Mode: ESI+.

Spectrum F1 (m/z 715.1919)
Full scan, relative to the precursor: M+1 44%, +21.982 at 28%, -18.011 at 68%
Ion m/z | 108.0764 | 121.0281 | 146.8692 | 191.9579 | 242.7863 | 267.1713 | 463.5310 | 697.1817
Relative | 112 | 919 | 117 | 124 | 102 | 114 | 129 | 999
Main product ions: 697.1817 C29H32ClF2N6O10+, 191.9579 CF2NO8+. Best formula C29H33ClF2N6O11 as [M+H]+; not identified further. Observed at 13.7 min. CE 25.

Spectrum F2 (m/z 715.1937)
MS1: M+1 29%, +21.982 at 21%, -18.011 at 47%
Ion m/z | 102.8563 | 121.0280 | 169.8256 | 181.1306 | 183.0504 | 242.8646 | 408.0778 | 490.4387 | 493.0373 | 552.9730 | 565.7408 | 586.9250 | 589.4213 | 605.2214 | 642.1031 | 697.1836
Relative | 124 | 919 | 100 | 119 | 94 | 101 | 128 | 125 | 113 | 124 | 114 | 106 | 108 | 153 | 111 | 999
C26H31F3N10O9P+ fits the precursor and fragments; [M+H]+ of C26H30F3N10O9P. Structure not assigned. Observed at 14.5 min. CE 25.

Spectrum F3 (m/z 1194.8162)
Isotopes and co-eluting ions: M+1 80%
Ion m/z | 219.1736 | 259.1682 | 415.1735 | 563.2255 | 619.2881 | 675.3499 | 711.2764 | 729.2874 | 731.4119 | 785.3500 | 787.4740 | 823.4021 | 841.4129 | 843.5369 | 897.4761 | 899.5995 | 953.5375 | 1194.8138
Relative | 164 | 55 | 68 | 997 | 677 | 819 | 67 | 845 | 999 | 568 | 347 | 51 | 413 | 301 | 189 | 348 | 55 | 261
Peaks explained: 731.4119 C44H59O9+, 729.2874 C41H45O12+, 675.3499 C40H51O9+. Antioxidant 1010, CC(C)(C)c1cc(CCC(=O)OCC(COC(=O)CCc2cc(C(C)(C)C)c(O)c(C(C)(C)C)c2)(COC(=O)CCc2cc(C(C)(C)C)c(O)c(C(C)(C)C)c2)COC(=O)CCc2cc(C(C)(C)C)c(O)c(C(C)(C)C)c2)cc(C(C)(C)C)c1O; C73H108O12, [M+NH4]+. No standard was run. Estimated probability 0.94. Observed at 18.7 min. CE 25.

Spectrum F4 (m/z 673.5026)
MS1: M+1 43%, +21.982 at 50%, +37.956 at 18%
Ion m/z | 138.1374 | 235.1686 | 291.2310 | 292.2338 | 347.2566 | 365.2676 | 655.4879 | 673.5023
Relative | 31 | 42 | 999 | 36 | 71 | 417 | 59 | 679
Likely formula C41H68O7 ([M+H]+, ion C41H69O7+). Likely class: Fatty Acyls. Estimated probability 0.97. Observed at 19.0 min. CE 25.
Candidates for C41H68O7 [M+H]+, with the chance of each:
  0.51 CCCCCc1cc(C)c(CCCCCCCCC(=O)OCC(CO)OC(=O)CCCCCCCCc2oc(CCCCC)cc2C)o1
  0.16 CCCCCc1cc(C)c(CCCCCCCCC(=O)OCC(CO)OC(=O)CCCCCCCCCCc2oc(CCC)cc2C)o1
  0.03 CCCCCc1cc(C)c(CCCCCCCCC(=O)OC(CO)COC(=O)CCCCCCCCCCc2oc(CCC)cc2C)o1
  0.30 other

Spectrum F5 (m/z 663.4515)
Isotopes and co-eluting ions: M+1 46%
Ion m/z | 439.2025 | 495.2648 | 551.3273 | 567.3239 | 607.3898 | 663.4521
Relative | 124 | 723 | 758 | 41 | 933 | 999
Neutral losses: C4H8 (butene) to 607.3898. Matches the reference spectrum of Tris(2,4-di-tert-butylphenyl)phosphate. Formula C42H63O4P, ion [M+H]+, structure c1cc(OP(=O)(Oc2ccc(C(C)(C)C)cc2C(C)(C)C)Oc2ccc(C(C)(C)C)cc2C(C)(C)C)c(C(C)(C)C)cc1C(C)(C)C. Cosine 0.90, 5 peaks. Observed at 19.6 min. CE 25.

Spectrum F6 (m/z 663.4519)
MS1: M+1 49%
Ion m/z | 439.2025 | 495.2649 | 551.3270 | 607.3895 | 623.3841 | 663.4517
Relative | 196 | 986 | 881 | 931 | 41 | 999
The precursor loses C4H8 (butene) to 607.3895. [M+H]+, C42H63O4P, c1(OP(=O)(Oc2ccc(C(C)(C)C)cc2C(C)(C)C)Oc2ccc(C(C)(C)C)cc2C(C)(C)C)ccc(C(C)(C)C)cc1C(C)(C)C, Tris(2,4-di-tert-butylphenyl)phosphate [level 2]. Belongs to Organic acids and derivatives > Organic phosphoric acids and derivatives. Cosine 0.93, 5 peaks. Observed at 20.0 min. CE 25.

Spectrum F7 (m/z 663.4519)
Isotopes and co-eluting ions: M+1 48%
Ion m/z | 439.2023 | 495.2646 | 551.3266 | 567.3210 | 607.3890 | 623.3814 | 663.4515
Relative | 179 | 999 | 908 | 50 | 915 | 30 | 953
Assigned ions: 607.3890 C38H56O4P+, 551.3266 C34H48O4P+, 495.2646 C30H40O4P+. [M+H]+, C42H63O4P, CC(C)(C)c1ccc(OP(=O)(Oc2ccc(C(C)(C)C)cc2C(C)(C)C)Oc2ccc(C(C)(C)C)cc2C(C)(C)C)c(C(C)(C)C)c1, Tris(2,4-di-tert-butylphenyl)phosphate [level 2]. Belongs to Organic acids and derivatives / Organic phosphoric acids and derivatives. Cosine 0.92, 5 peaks. Observed at 20.1 min. CE 25.

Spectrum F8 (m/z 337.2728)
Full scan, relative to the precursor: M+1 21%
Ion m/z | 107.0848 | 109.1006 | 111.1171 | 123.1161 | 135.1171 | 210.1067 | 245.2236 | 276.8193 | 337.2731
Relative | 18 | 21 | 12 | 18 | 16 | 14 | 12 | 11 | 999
The ion is C21H37O3+. Estimated probability 0.91. Observed at 20.5 min. CE 25.

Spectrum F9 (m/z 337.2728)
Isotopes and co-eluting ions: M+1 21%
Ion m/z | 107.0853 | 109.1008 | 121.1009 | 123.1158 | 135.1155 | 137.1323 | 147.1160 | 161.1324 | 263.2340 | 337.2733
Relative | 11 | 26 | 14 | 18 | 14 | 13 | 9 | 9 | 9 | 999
Fragments: 135.1155 C10H15+, 123.1158 C9H15+, 109.1008 C8H13+. The ion is C21H37O3+. Estimated probability 1.00. Observed at 20.6 min. CE 25.

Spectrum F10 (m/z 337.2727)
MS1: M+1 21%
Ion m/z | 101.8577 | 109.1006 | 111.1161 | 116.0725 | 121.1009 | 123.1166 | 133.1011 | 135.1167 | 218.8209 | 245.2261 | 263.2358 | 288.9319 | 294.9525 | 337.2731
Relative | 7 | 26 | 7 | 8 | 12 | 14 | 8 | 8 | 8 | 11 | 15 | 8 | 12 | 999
Assigned ions: 263.2358 C18H31O+, 109.1006 C8H13+. The ion is C21H37O3+. Estimated probability 0.97. Observed at 21.8 min. CE 25.

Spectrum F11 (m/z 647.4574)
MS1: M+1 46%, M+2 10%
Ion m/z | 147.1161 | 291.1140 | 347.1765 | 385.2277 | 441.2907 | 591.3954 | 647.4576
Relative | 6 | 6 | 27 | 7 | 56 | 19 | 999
Likely formula C42H63O3P ([M+H]+, ion C42H64O3P+). Likely class: Benzene and substituted derivatives. Estimated probability 0.95. Observed at 23.6 min. CE 25.
Candidates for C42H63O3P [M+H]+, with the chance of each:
  0.41 Irgafos 168, CC(C)(C)c1ccc(OP(Oc2ccc(C(C)(C)C)cc2C(C)(C)C)Oc2ccc(C(C)(C)C)cc2C(C)(C)C)c(C(C)(C)C)c1
  0.03 tris(3,5-ditert-butylphenyl) phosphite, CC(C)(C)c1cc(OP(Oc2cc(C(C)(C)C)cc(C(C)(C)C)c2)Oc2cc(C(C)(C)C)cc(C(C)(C)C)c2)cc(C(C)(C)C)c1
  0.56 other

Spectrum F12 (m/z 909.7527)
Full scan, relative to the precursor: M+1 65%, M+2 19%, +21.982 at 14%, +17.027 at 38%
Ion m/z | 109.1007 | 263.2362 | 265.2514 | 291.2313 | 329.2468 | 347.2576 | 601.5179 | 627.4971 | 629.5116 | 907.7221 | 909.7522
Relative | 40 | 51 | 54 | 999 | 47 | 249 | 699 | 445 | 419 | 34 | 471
Fragments: 601.5179 C39H69O4+, 291.2313 C19H31O2+. Likely formula C58H100O7 ([M+H]+, ion C58H101O7+). Likely class: Glycerolipids. Estimated probability 0.94. Observed at 26.7 min. CE 25.
Candidates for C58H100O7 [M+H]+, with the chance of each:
  0.17 CCCCCC=CCC=CCCCCCCCC(=O)OC(COC(=O)CCCCCCCC=CCCCCCCCC)COC(=O)CCCCCCCCc1oc(CCCCC)cc1C (in silico)
  0.83 other

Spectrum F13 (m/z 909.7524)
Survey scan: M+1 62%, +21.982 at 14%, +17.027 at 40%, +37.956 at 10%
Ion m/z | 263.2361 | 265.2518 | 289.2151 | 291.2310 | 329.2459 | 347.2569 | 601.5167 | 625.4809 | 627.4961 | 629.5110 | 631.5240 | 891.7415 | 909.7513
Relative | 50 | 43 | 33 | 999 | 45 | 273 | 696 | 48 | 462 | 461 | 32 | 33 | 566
Fragment formulas: 629.5110 C40H69O5+, 627.4961 C40H67O5+, 601.5167 C39H69O4+, 347.2569 C22H35O3+, 291.2310 C19H31O2+, 263.2361 C18H31O+. Likely formula C58H100O7 ([M+H]+, ion C58H101O7+). Likely class: Glycerolipids. Estimated probability 0.94. Observed at 26.8 min. CE 25.
Candidates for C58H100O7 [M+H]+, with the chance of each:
  0.17 CCCCCC=CCC=CCCCCCCCC(=O)OC(COC(=O)CCCCCCCC=CCCCCCCCC)COC(=O)CCCCCCCCc1oc(CCCCC)cc1C (in silico)
  0.83 other

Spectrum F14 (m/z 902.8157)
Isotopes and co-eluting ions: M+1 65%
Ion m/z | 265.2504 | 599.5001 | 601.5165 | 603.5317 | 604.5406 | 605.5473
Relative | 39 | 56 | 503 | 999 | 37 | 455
Main product ions: 605.5473 C39H73O4+, 603.5317 C39H71O4+, 601.5165 C39H69O4+. triacylglycerol; TG 54:3; C57H104O6; [M+NH4]+. Sum composition; the individual chains are not resolved. Observed at 27.8 min. CE 25.

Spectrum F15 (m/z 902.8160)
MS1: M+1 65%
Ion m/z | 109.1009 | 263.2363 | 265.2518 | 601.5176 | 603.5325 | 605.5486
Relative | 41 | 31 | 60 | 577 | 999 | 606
triacylglycerol; TG 54:3; C57H104O6; [M+NH4]+. Observed at 27.9 min. CE 25.

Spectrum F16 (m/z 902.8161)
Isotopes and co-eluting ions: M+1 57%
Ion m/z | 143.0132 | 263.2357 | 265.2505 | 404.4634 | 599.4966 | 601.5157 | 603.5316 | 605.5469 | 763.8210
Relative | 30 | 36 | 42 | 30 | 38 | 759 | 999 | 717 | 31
Lipid: TG 54:3 (C57H104O6, [M+NH4]+). Observed at 28.0 min. CE 25.

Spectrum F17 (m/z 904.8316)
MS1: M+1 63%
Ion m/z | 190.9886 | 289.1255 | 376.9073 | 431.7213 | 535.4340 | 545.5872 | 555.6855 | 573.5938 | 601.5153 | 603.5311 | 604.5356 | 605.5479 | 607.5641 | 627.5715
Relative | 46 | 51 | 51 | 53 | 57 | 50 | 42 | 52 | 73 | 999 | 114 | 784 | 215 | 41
Peaks explained: 607.5641 C39H75O4+, 605.5479 C39H73O4+, 603.5311 C39H71O4+, 535.4340 C33H59O5+. triacylglycerol; TG 54:2; C57H106O6; [M+NH4]+. Observed at 28.3 min. CE 25.

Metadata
Source: Hevea pauciflora
MS platform: Thermo LTQ XL
Material: latex
Method: positive mode, reversed phase C18
Sample metadata: chromatography: Reversed phase; CERI L-column3 C18 Metal-Free column (100 x 2mm, 2µm); species: H. pauciflora; sample source: Latex
Dataset: Comprehensive lipidomic analysis of six Hevea species and varieties related to latex biosynthesis
